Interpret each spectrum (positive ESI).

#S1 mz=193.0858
s, >50% | 193.086 [C11H13O3+ (precursor)]
m, 10-50% | 68.997 [C3HO2+], 149.036
w, <10% | 56.965, 91.054 [C7H7+], 93.070 [C7H9+], 105.070 [C8H9+ (loss of C3H4O3)], 115.054 [C9H7+ (loss of C2H6O3)], 119.049 [C8H7O+ (loss of C3H6O2)], 133.065 [C9H9O+ (loss of C2H4O2)], 133.101, 147.117, 158.041, 161.060 [C10H9O2+ (loss of CH4O)], 165.091 [C10H13O2+ (loss of CO)], 174.055, 175.075 [C11H11O2+ (loss of H2O)], 175.112
What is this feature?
The ion is C11H13O3+. tR 4.1 min.

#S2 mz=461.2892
s, >50% | 425.268 [C27H37O4+ (loss of 2 H2O)], 443.278 [C27H39O5+ (loss of H2O)], 461.289 [C27H41O6+ (precursor)]
m, 10-50% | 85.065 [C5H9O+], 113.060 [C6H9O2+], 265.158, 283.169 [C19H23O2+], 311.200 [C21H27O2+], 389.247 [C27H33O2+ (loss of H8O4)], 407.257 [C27H35O3+ (loss of 3 H2O)], 426.272
w, <10% | 95.049 [C6H7O+], 121.065 [C8H9O+], 123.080 [C8H11O+], 179.107 [C11H15O2+], 295.205 [C21H27O+], 385.237 [C24H33O4+ (loss of C3H8O2)], 444.282
What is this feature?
The ion is C27H41O6+. tR 4.2 min.

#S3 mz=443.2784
s, >50% | 425.268 [C27H37O4+ (loss of H2O)]
m, 10-50% | 123.080 [C8H11O+], 329.210 [C21H29O3+], 407.257 [C27H35O3+ (loss of 2 H2O)], 426.271, 443.278 [C27H39O5+ (precursor)]
w, <10% | 95.085, 121.065 [C8H9O+], 137.096, 161.096, 179.106, 227.143, 283.170, 311.200 [C21H27O2+], 349.216 [C24H29O2+ (loss of C3H10O3)], 357.205 [C22H29O4+ (loss of C5H10O)], 367.226, 389.246 [C27H33O2+ (loss of 3 H2O)]
Annotation?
The ion is C27H39O5+. tR 4.1 min.

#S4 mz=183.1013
s, >50% | 183.101 [C10H15O3+ (precursor)]
m, 10-50% | 72.081, 100.076, 123.044 [C7H7O2+ (loss of C3H8O)], 125.060 [C7H9O2+ (loss of C3H6O)], 139.075 [C8H11O2+ (loss of C2H4O)], 141.054 [C7H9O3+ (loss of C3H6)], 165.091 [C10H13O2+ (loss of H2O)], 167.070 [C9H11O3+ (loss of CH4)]
w, <10% | 57.070 [C4H9+], 83.049 [C5H7O+], 95.049 [C6H7O+ (loss of C4H8O2)], 95.085 [C7H11+ (loss of C3H4O3)], 111.044 [C6H7O2+ (loss of C4H8O)], 113.963, 123.080 [C8H11O+ (loss of C2H4O2)], 137.096 [C9H13O+ (loss of CH2O2)], 166.085
What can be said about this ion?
The ion is C10H15O3+. tR 4.1 min.

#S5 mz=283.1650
s, >50% | 255.170 [C13H23N2O3+ (loss of CO)], 283.165 [C14H23N2O4+ (precursor)]
m, 10-50% | 110.096 [C7H12N+], 209.164 [C12H21N2O+ (loss of C2H2O3)], 237.159 [C13H21N2O2+ (loss of CH2O2)]
w, <10% | 83.049, 84.081 [C5H10N+], 98.096 [C6H12N+], 112.112, 139.039 [C7H7O3+], 177.088, 181.170 [C11H21N2+], 210.168, 238.163, 256.173
What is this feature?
Likely formula C14H22N2O4 ([M+H]+, ion C14H23N2O4+). Class: Carboxylic acids and derivatives. tR 4.1 min.

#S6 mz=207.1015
s, >50% | 125.023 [C6H5O3+ (loss of C6H10)], 151.039 [C8H7O3+ (loss of C4H8)]
m, 10-50% | 81.070 [C6H9+], 95.049 [C6H7O+], 139.039 [C7H7O3+ (loss of C5H8)], 161.096 [C11H13O+ (loss of CH2O2)], 207.101 [C12H15O3+ (precursor)]
w, <10% | 67.054 [C5H7+], 79.054 [C6H7+], 95.085 [C7H11+], 105.033 [C7H5O+], 107.049, 123.044 [C7H7O2+ (loss of C5H8O)], 126.027, 133.028 [C8H5O2+ (loss of C4H10O)], 133.101 [C10H13+ (loss of C2H2O3)], 177.088, 189.091 [C12H13O2+ (loss of H2O)]
What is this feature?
The ion is C12H15O3+. tR 4.0 min.

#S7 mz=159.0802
s, >50% | 159.080 [C11H11O+ (precursor)]
m, 10-50% | 117.070 [C9H9+ (loss of C2H2O)], 131.085 [C10H11+ (loss of CO)], 145.065 [C10H9O+ (loss of CH2)]
w, <10% | 91.054 [C7H7+ (loss of C4H4O)], 95.085, 97.065, 99.044, 105.070 [C8H9+ (loss of C3H2O)], 113.059, 116.062, 119.086, 129.070 [C10H9+ (loss of CH2O)], 132.093, 141.070 [C11H9+ (loss of H2O)], 144.057 [C10H8O+•], 144.093, 157.101
What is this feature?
The ion is C11H11O+. tR 4.2 min.

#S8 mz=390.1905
s, >50% | 190.050 [C10H8NO3+], 208.060 [C10H10NO4+]
m, 10-50% | 83.049 [C5H7O+], 148.039 [C8H6NO2+], 149.023 [C8H5O3+], 372.180 [C21H26NO5+ (loss of H2O)]
w, <10% | 81.070 [C6H9+], 91.054 [C7H7+], 95.085 [C7H11+], 105.070 [C8H9+], 146.060 [C9H8NO+], 147.117 [C11H15+], 165.088, 172.039 [C10H6NO2+], 191.053, 209.064, 321.064, 354.169 [C21H24NO4+ (loss of 2 H2O)]
Best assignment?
Likely formula C21H27NO6 ([M+H]+, ion C21H28NO6+). tR 4.2 min.

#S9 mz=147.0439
s, >50% | 91.054 [C7H7+ (loss of C2O2)]
m, 10-50% | 119.049 [C8H7O+ (loss of CO)], 147.044 [C9H7O2+ (precursor)]
w, <10% | 65.039 [C5H5+ (loss of C4H2O2)], 92.057, 105.070, 119.085, 120.052
Which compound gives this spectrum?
The ion is C9H7O2+. tR 4.0 min.

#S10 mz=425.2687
s, >50% | 85.065 [C5H9O+], 265.158 [C19H21O+], 283.169 [C19H23O2+], 407.257 [C27H35O3+ (loss of H2O)], 425.266 [C27H37O4+ (precursor)]
m, 10-50% | 67.054 [C5H7+], 81.070 [C6H9+], 95.085 [C7H11+], 113.060 [C6H9O2+], 123.080 [C8H11O+], 137.096 [C9H13O+], 145.101 [C11H13+], 247.148 [C19H19+], 293.190 [C21H25O+], 295.205 [C21H27O+], 311.200 [C21H27O2+], 389.246 [C27H33O2+ (loss of 2 H2O)], 408.260
Which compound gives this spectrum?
The ion is C27H37O4+. tR 4.0 min.

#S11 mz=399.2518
s, >50% | 93.070 [C7H9+], 121.101
m, 10-50% | 81.070 [C6H9+], 95.085 [C7H11+], 105.070 [C8H9+], 107.085 [C8H11+], 109.065 [C7H9O+], 109.101 [C8H13+], 119.086 [C9H11+], 133.101 [C10H13+], 139.075 [C8H11O2+], 145.101 [C11H13+], 187.148 [C14H19+], 337.159, 353.247 [C24H33O2+ (loss of CH2O2)], 363.231 [C25H31O2+ (loss of 2 H2O)], 381.241 [C25H33O3+ (loss of H2O)], 399.251 [C25H35O4+ (precursor)]
Best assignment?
The ion is C25H35O4+. tR 4.2 min.

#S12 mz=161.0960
s, >50% | 105.070 [C8H9+ (loss of C3H4O)], 161.096 [C11H13O+ (precursor)]
m, 10-50% | 55.018 [C3H3O+], 91.054 [C7H7+ (loss of C4H6O)], 119.049 [C8H7O+ (loss of C3H6)], 119.085 [C9H11+ (loss of C2H2O)], 133.065 [C9H9O+ (loss of C2H4)], 133.101 [C10H13+ (loss of CO)], 143.085 [C11H11+ (loss of H2O)]
w, <10% | 79.054 [C6H7+ (loss of C5H6O)], 81.033 [C5H5O+ (loss of C6H8)], 81.070 [C6H9+ (loss of C5H4O)], 93.070 [C7H9+ (loss of C4H4O)], 117.070 [C9H9+ (loss of C2H4O)], 128.062 [C10H8+•], 131.085 [C10H11+ (loss of CH2O)], 132.057, 146.073
What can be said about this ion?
The ion is C11H13O+. May be an in-source fragment of S6. tR 4.0 min.

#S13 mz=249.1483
s, >50% | 249.148 [C15H21O3+ (precursor)]
m, 10-50% | 107.085 [C8H11+], 111.080 [C7H11O+], 139.039 [C7H7O3+], 153.091 [C9H13O2+ (loss of C6H8O)], 179.070 [C10H11O3+ (loss of C5H10)], 203.143 [C14H19O+ (loss of CH2O2)]
w, <10% | 93.070 [C7H9+], 97.065 [C6H9O+], 105.070 [C8H9+], 119.085 [C9H11+], 125.096 [C8H13O+], 133.101 [C10H13+], 157.101 [C12H13+ (loss of C3H8O3)], 161.132 [C12H17+ (loss of C3H4O3)], 165.091 [C10H13O2+ (loss of C5H8O)], 175.112 [C12H15O+ (loss of C3H6O2)], 231.138 [C15H19O2+ (loss of H2O)]
Annotation?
The ion is C15H21O3+. tR 4.0 min.

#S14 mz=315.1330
s, >50% | 255.113 [C15H15N2O2+ (loss of C2H4O2)], 297.123 [C17H17N2O3+ (loss of H2O)]
m, 10-50% | 177.088, 207.099, 227.118 [C14H15N2O+ (loss of C3H4O3)], 269.128 [C16H17N2O2+ (loss of CH2O2)], 315.133 [C17H19N2O4+ (precursor)]
w, <10% | 102.091, 139.039, 149.060 [C9H9O2+], 163.073, 183.065 [C9H11O4+], 240.089, 241.134, 253.141, 256.116, 275.161, 298.126
What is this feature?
Likely formula C17H18N2O4 ([M+H]+, ion C17H19N2O4+). tR 4.2 min.

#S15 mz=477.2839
s, >50% | 423.252 [C27H35O4+ (loss of 3 H2O)], 441.262 [C27H37O5+ (loss of 2 H2O)], 459.273 [C27H39O6+ (loss of H2O)], 477.284 [C27H41O7+ (precursor)]
m, 10-50% | 123.077, 215.143 [C15H19O+], 233.153 [C15H21O2+], 261.148 [C16H21O3+], 299.164 [C19H23O3+], 317.174 [C19H25O4+], 327.195 [C21H27O3+], 405.241 [C27H33O3+ (loss of H8O4)], 424.255, 442.266, 460.277
w, <10% | 309.184, 345.205 [C21H29O4+], 353.211
Annotation?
The ion is C27H41O7+. tR 4.2 min.

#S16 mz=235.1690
s, >50% | 175.112 [C12H15O+ (loss of C3H8O)], 235.169 [C15H23O2+ (precursor)]
m, 10-50% | 177.127 [C12H17O+ (loss of C3H6O)], 217.158 [C15H21O+ (loss of H2O)]
w, <10% | 81.070 [C6H9+], 95.085 [C7H11+], 107.049 [C7H7O+], 107.085 [C8H11+], 111.044 [C6H7O2+], 111.080 [C7H11O+], 119.085 [C9H11+], 137.060 [C8H9O2+ (loss of C7H14)], 147.080 [C10H11O+ (loss of C5H12O)], 147.117 [C11H15+ (loss of C4H8O2)], 157.101 [C12H13+ (loss of C3H10O2)], 161.096 [C11H13O+ (loss of C4H10O)], 165.091 [C10H13O2+ (loss of C5H10)], 176.115
Identity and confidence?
The ion is C15H23O2+. tR 4.1 min.

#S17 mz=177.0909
s, >50% | 149.096 [C10H13O+ (loss of CO)], 177.091 [C11H13O2+ (precursor)]
m, 10-50% | 117.070 [C9H9+ (loss of C2H4O2)]
w, <10% | 105.070, 107.049, 119.049, 119.085, 121.101, 131.085, 135.080 [C9H11O+ (loss of C2H2O)], 145.065 [C10H9O+ (loss of CH4O)], 150.099
Identity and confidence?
The ion is C11H13O2+. tR 4.1 min.

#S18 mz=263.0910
s, >50% | 157.065 [C11H9O+], 160.088 [C11H12O+•], 185.060 [C12H9O2+ (loss of C2H6O3)], 263.091 [C14H15O5+ (precursor)]
m, 10-50% | 128.062 [C10H8+•], 131.085 [C10H11+], 143.085 [C11H11+], 145.065 [C10H9O+], 158.073 [C11H10O+•], 159.080 [C11H11O+], 173.096 [C12H13O+ (loss of C2H2O4)], 189.091 [C12H13O2+ (loss of C2H2O3)], 201.091 [C13H13O2+ (loss of CH2O3)], 203.070 [C12H11O3+ (loss of C2H4O2)], 217.086 [C13H13O3+ (loss of CH2O2)], 223.096, 231.065 [C13H11O4+ (loss of CH4O)], 245.080 [C14H13O4+ (loss of H2O)]
What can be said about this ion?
The ion is C14H15O5+. tR 4.1 min.

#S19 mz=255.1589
s, >50% | 237.148 [C14H21O3+ (loss of H2O)]
m, 10-50% | 110.096, 139.075 [C8H11O2+], 167.070 [C9H11O3+ (loss of C5H12O)], 169.086 [C9H13O3+ (loss of C5H10O)]
w, <10% | 69.070 [C5H9+], 97.101 [C7H13+], 111.080 [C7H11O+], 113.060 [C6H9O2+], 123.080 [C8H11O+], 159.117 [C12H15+ (loss of C2H8O4)], 168.077, 181.086 [C10H13O3+ (loss of C4H10O)], 201.163, 219.138 [C14H19O2+ (loss of 2 H2O)], 236.099, 237.102, 238.151
Which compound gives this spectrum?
Likely formula C14H22O4 ([M+H]+, ion C14H23O4+). tR 4.2 min.
Ranked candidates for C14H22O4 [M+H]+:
  Nipyrone C, CCC(C)(O)CC(C)c1cc(OC)c(C)c(=O)o1 (17%)
  other (83%)

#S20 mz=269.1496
s, >50% | 195.149 [C11H19N2O+ (loss of C2H2O3)], 241.154 [C12H21N2O3+ (loss of CO)]
m, 10-50% | 96.081 [C6H10N+], 163.073, 177.089, 207.101 [C12H15O3+ (loss of CH6N2O)], 209.117 [C12H17O3+ (loss of CH4N2O)], 223.144 [C12H19N2O2+ (loss of CH2O2)], 225.112 [C12H17O4+ (loss of CH4N2)], 233.081
w, <10% | 84.081 [C5H10N+], 113.060 [C6H9O2+], 139.075 [C8H11O2+], 167.154 [C10H19N2+], 181.086 [C10H13O3+ (loss of C3H8N2O)], 224.104, 242.158, 251.128
Identity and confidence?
Likely formula C13H20N2O4 ([M+H]+, ion C13H21N2O4+). tR 4.0 min.
Ranked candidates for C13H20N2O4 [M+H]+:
  Gramipiperazine B, CCC(C)C1NC(=O)C2CCCC(C(=O)O)N2C1=O (25%)
  CC(C)CC1NC(=O)C2CCCC(C(=O)O)N2C1=O (in silico) (3%)
  other (72%)

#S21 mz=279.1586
s, >50% | 173.132 [C13H17+], 201.127 [C14H17O+ (loss of C2H6O3)], 215.143 [C15H19O+ (loss of CH2O2 + H2O)], 279.158 [C16H23O4+ (precursor)]
m, 10-50% | 81.070 [C6H9+], 95.085 [C7H11+], 97.065 [C6H9O+], 119.085 [C9H11+], 147.117 [C11H15+], 159.080 [C11H11O+], 161.096 [C11H13O+], 173.096 [C12H13O+], 197.132 [C15H17+ (loss of CH6O4)], 219.102 [C13H15O3+ (loss of C3H8O)], 220.096, 233.153 [C15H21O2+ (loss of CH2O2)], 243.138 [C16H19O2+ (loss of 2 H2O)], 261.148 [C16H21O3+ (loss of H2O)]
What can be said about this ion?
Likely formula C16H22O4 ([M+H]+, ion C16H23O4+). tR 4.0 min.

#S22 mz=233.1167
s, >50% | 83.049 [C5H7O+], 139.039 [C7H7O3+ (loss of C7H10)]
m, 10-50% | 142.077 [C11H10+•], 145.101 [C11H13+ (loss of C3H4O3)], 157.101 [C12H13+ (loss of C2H4O3)], 173.096 [C12H13O+ (loss of C2H4O2)], 174.104 [C12H14O+•], 177.091 [C11H13O2+ (loss of C3H4O)], 187.111 [C13H15O+ (loss of CH2O2)], 201.090 [C13H13O2+ (loss of CH4O)], 205.086 [C12H13O3+ (loss of C2H4)], 233.117 [C14H17O3+ (precursor)]
w, <10% | 155.085 [C12H11+ (loss of C2H6O3)], 175.111 [C12H15O+ (loss of C2H2O2)], 189.127 [C13H17O+ (loss of CO2)], 205.122 [C13H17O2+ (loss of CO)], 215.107 [C14H15O2+ (loss of H2O)], 215.142
Best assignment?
The ion is C14H17O3+. tR 4.2 min.

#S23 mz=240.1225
s, >50% | 223.096 [C12H15O4+ (loss of NH3)]
m, 10-50% | 147.044 [C9H7O2+ (loss of C3H11NO2)], 179.106 [C11H15O2+ (loss of CH3NO2)], 198.112 [C10H16NO3+ (loss of C2H2O)]
w, <10% | 97.028, 139.039, 153.091, 161.096, 181.086, 199.115, 205.085 [C12H13O3+ (loss of H2O + NH3)], 208.109, 221.117, 224.100
What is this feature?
The ion is C12H18NO4+. tR 4.0 min.

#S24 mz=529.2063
s, >50% | 203.106 [C13H15O2+]
m, 10-50% | 139.039 [C7H7O3+], 247.096 [C14H15O4+], 265.107 [C14H17O5+]
w, <10% | 83.049, 135.044, 177.091 [C11H13O2+], 204.110, 219.102, 266.110
Best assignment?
The ion is C28H33O10+. tR 4.3 min.
Ranked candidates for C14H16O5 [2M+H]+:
  Infectopyrone, COc1cc(C(C)=CC(C)=CC(=O)O)oc(=O)c1C (30%)
  other (70%)

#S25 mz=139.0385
s, >50% | 83.049 [C5H7O+ (loss of C2O2)]
m, 10-50% | 93.070, 120.044, 139.039 [C7H7O3+ (precursor)]
w, <10% | 53.039 [C4H5+ (loss of C3H2O3)], 73.065, 79.054, 84.052, 92.049, 93.033 [C6H5O+ (loss of CH2O2)], 97.065, 111.044, 121.028, 121.048, 121.101
What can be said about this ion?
The ion is C7H7O3+. tR 4.1 min.

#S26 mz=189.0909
s, >50% | 81.070 [C6H9+], 189.091 [C12H13O2+ (precursor)]
m, 10-50% | 79.054 [C6H7+], 81.033 [C5H5O+], 91.054 [C7H7+ (loss of C5H6O2)], 105.070 [C8H9+ (loss of C4H4O2)], 109.028 [C6H5O2+ (loss of C6H8)], 119.085 [C9H11+ (loss of C3H2O2)], 133.101 [C10H13+ (loss of C2O2)], 143.085 [C11H11+ (loss of CH2O2)], 145.101 [C11H13+ (loss of CO2)], 161.096 [C11H13O+ (loss of CO)], 171.080 [C12H11O+ (loss of H2O)]
w, <10% | 95.013 [C5H3O2+ (loss of C7H10)], 117.070 [C9H9+ (loss of C3H4O2)], 128.062, 133.065 [C9H9O+ (loss of C3H4O)], 147.117
What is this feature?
The ion is C12H13O2+. tR 4.0 min.

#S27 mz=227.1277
s, >50% | 167.070 [C9H11O3+ (loss of C3H8O)], 209.117 [C12H17O3+ (loss of H2O)]
m, 10-50% | 125.060 [C7H9O2+], 139.039 [C7H7O3+ (loss of C5H12O)], 139.075 [C8H11O2+ (loss of C4H8O2)], 195.101 [C11H15O3+ (loss of CH4O)], 227.127 [C12H19O4+ (precursor)]
w, <10% | 83.049 [C5H7O+], 107.085 [C8H11+], 121.101, 125.023 [C6H5O3+], 149.096 [C10H13O+ (loss of C2H6O3)], 153.054 [C8H9O3+ (loss of C4H10O)], 163.111 [C11H15O+ (loss of CH2O2 + H2O)], 168.077, 181.122 [C11H17O2+ (loss of CH2O2)], 191.107 [C12H15O2+ (loss of 2 H2O)], 210.121
What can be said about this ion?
Likely formula C12H18O4 ([M+H]+, ion C12H19O4+). Class: Pyrans. tR 3.9 min.
Ranked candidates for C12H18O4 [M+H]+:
  Scopupyrone, COc1cc(C(C)CC(C)O)oc(=O)c1C (31%)
  other (69%)

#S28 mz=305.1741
s, >50% | 113.060 [C6H9O2+], 305.173 [C18H25O4+ (precursor)]
m, 10-50% | 69.033 [C4H5O+], 81.070 [C6H9+], 95.085 [C7H11+], 114.063, 129.054 [C6H9O3+], 139.039 [C7H7O3+], 177.127 [C12H17O+], 197.132 [C15H17+], 203.106 [C13H15O2+], 219.101 [C13H15O3+ (loss of C5H10O)], 241.158 [C17H21O+ (loss of CH2O2 + H2O)], 259.096, 259.169 [C17H23O2+ (loss of CH2O2)], 269.154 [C18H21O2+ (loss of 2 H2O)], 287.091, 287.164 [C18H23O3+ (loss of H2O)]
Which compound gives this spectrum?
The ion is C18H25O4+. tR 4.1 min.

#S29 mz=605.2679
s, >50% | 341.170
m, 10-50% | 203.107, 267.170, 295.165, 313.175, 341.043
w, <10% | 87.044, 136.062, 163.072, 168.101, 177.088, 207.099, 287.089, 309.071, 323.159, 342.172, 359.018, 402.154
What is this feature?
No confident match or formula. tR 4.2 min.

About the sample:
Sample origin: Alternaria
Instrument: Q Exactive
Time: 3 weeks
Extract: ethyl acetate
Material: fungal culture extract
Method: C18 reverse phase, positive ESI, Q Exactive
Dataset: Chemical and Genetic Fungal Diversity
